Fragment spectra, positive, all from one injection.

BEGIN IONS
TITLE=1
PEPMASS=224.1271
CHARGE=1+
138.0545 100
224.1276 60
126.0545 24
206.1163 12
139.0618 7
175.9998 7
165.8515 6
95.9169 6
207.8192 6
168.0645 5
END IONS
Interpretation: Ion formula C12H18NO3+; adduct and structure open. tR 155 s. Collision energy 35.
Annotated peaks: 126.0545 C6H8NO2+ (C6H10O lost); 138.0545 C7H8NO2+ (C5H10O lost); 168.0645 C8H10NO3+ (C4H8 lost); 206.1163 C12H16NO2+ (H2O lost); 224.1276 precursor

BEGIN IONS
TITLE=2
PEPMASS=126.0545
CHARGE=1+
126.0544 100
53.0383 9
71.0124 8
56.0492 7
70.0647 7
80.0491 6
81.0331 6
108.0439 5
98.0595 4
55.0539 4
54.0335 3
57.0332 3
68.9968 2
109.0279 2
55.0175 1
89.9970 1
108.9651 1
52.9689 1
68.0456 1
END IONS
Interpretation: Ion formula C6H8NO2+; adduct and structure open. tR 157 s. Collision energy 35.
Annotated peaks: 53.0383 C4H5+ (C2H3NO2 lost); 54.0335 C3H4N+ (C3H4O2 lost); 55.0175 C3H3O+ (C3H5NO lost); 55.0539 C4H7+ (C2HNO2 lost); 56.0492 C3H6N+ (C3H2O2 lost); 57.0332 C3H5O+ (C3H3NO lost); 68.9968 C3HO2+ (C3H7N lost); 70.0647 C4H8N+ (C2O2 lost); 71.0124 C3H3O2+ (C3H5N lost); 80.0491 C5H6N+ (CH2O2 lost); 81.0331 C5H5O+ (CH3NO lost); 98.0595 C5H8NO+ (CO lost); 108.0439 C6H6NO+ (H2O lost); 109.0279 C6H5O2+ (NH3 lost); 126.0544 precursor

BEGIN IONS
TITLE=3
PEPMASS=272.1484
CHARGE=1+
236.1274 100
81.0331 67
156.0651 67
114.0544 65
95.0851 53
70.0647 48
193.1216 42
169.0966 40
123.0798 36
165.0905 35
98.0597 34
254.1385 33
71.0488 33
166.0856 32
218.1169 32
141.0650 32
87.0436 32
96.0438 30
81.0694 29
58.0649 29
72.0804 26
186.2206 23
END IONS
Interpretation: Ion formula C13H22NO5+; adduct and structure open. tR 159 s. Collision energy 35.
Annotated peaks: 58.0649 C3H8N+; 70.0647 C4H8N+; 71.0488 C4H7O+; 72.0804 C4H10N+; 81.0331 C5H5O+; 81.0694 C6H9+; 87.0436 C4H7O2+; 95.0851 C7H11+; 96.0438 C5H6NO+; 98.0597 C5H8NO+; 114.0544 C5H8NO2+; 123.0798 C8H11O+; 156.0651 C7H10NO3+; 165.0905 C10H13O2+; 166.0856 C9H12NO2+; 193.1216 C12H17O2+ (CH5NO3 lost); 218.1169 C13H16NO2+ (3 H2O lost); 236.1274 C13H18NO3+ (2 H2O lost)

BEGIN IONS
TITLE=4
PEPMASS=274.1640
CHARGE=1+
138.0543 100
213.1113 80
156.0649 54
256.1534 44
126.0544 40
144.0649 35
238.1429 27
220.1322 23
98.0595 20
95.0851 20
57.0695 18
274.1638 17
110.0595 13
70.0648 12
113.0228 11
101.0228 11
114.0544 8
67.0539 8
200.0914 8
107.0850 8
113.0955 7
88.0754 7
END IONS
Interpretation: Ion formula C13H24NO5+; adduct and structure open. tR 160 s. Collision energy 35.
Annotated peaks: 57.0695 C4H9+; 67.0539 C5H7+; 70.0648 C4H8N+; 88.0754 C4H10NO+; 95.0851 C7H11+; 98.0595 C5H8NO+; 101.0228 C4H5O3+; 107.0850 C8H11+; 110.0595 C6H8NO+; 113.0228 C5H5O3+; 113.0955 C7H13O+; 114.0544 C5H8NO2+; 126.0544 C6H8NO2+; 138.0543 C7H8NO2+; 144.0649 C6H10NO3+; 156.0649 C7H10NO3+; 200.0914 C9H14NO4+ (C4H10O lost); 213.1113 C11H17O4+ (C2H7NO lost); 220.1322 C13H18NO2+ (3 H2O lost); 238.1429 C13H20NO3+ (2 H2O lost); 256.1534 C13H22NO4+ (H2O lost); 274.1638 precursor

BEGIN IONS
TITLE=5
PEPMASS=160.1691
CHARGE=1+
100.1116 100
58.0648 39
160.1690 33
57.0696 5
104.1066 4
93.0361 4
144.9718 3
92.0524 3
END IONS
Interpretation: C9H22NO+; most likely C9H21NO as [M+H]+. No structure assigned. tR 161 s. Collision energy 35.
Annotated peaks: 57.0696 C4H9+; 58.0648 C3H8N+; 100.1116 C6H14N+ (C3H8O lost); 104.1066 C5H14NO+ (C4H8 lost); 160.1690 precursor
Possible structures for C9H21NO [M+H]+ (probability): 4-[butyl(methyl)amino]butan-2-ol, CCCCN(C)CCC(C)O (in silico) 15%; none of these 85%

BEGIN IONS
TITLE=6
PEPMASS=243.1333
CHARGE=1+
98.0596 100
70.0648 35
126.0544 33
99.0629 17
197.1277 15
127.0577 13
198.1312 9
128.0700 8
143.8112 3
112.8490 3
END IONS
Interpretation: C11H19N2O4+; most likely C11H18N2O4 as [M+H]+. No structure assigned. Likely class: Carboxylic acids and derivatives. tR 161 s. Collision energy 35.
Annotated peaks: 70.0648 C4H8N+; 98.0596 C5H8NO+; 126.0544 C6H8NO2+; 128.0700 C6H10NO2+; 197.1277 C10H17N2O2+ (CH2O2 lost)
Possible structures for C11H18N2O4 [M+H]+ (probability): CC(C)C(NC(=O)CN1CCCC1=O)C(=O)O 8%; CC(C)C(NC(=O)C1CCCN1C=O)C(=O)O (in silico) 5%; none of these 87%

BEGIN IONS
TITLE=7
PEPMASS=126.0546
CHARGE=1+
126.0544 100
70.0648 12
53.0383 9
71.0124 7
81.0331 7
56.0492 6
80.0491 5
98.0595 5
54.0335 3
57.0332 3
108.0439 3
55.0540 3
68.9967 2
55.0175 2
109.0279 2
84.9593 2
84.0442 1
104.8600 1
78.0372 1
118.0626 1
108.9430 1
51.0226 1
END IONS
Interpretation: Ion formula C6H8NO2+; adduct and structure open. tR 161 s. Collision energy 35.
Annotated peaks: 51.0226 C4H3+ (C2H5NO2 lost); 53.0383 C4H5+ (C2H3NO2 lost); 54.0335 C3H4N+ (C3H4O2 lost); 55.0175 C3H3O+ (C3H5NO lost); 55.0540 C4H7+ (C2HNO2 lost); 56.0492 C3H6N+ (C3H2O2 lost); 57.0332 C3H5O+ (C3H3NO lost); 68.9967 C3HO2+ (C3H7N lost); 70.0648 C4H8N+ (C2O2 lost); 71.0124 C3H3O2+ (C3H5N lost); 80.0491 C5H6N+ (CH2O2 lost); 81.0331 C5H5O+ (CH3NO lost); 84.0442 C4H6NO+ (C2H2O lost); 98.0595 C5H8NO+ (CO lost); 108.0439 C6H6NO+ (H2O lost); 109.0279 C6H5O2+ (NH3 lost); 126.0544 precursor

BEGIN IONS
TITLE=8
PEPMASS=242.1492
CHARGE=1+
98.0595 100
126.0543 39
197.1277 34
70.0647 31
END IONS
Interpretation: Ion formula C11H20N3O3+; adduct and structure open. Likely class: Carboxylic acids and derivatives. tR 163 s. Collision energy 35.
Annotated peaks: 70.0647 C4H8N+; 98.0595 C5H8NO+; 126.0543 C6H8NO2+; 197.1277 C10H17N2O2+ (CH3NO lost)

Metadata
Organism or sample type: Homo sapiens
Mass spectrometer: Obitrap ID-X Tribrid
Material: tibial bone
Time: 834 days post-mortem
Clinical group: deceased body donor
Method: HILIC, positive ESI, metabolomics
Decomposition stage: Skeletonised
Dataset: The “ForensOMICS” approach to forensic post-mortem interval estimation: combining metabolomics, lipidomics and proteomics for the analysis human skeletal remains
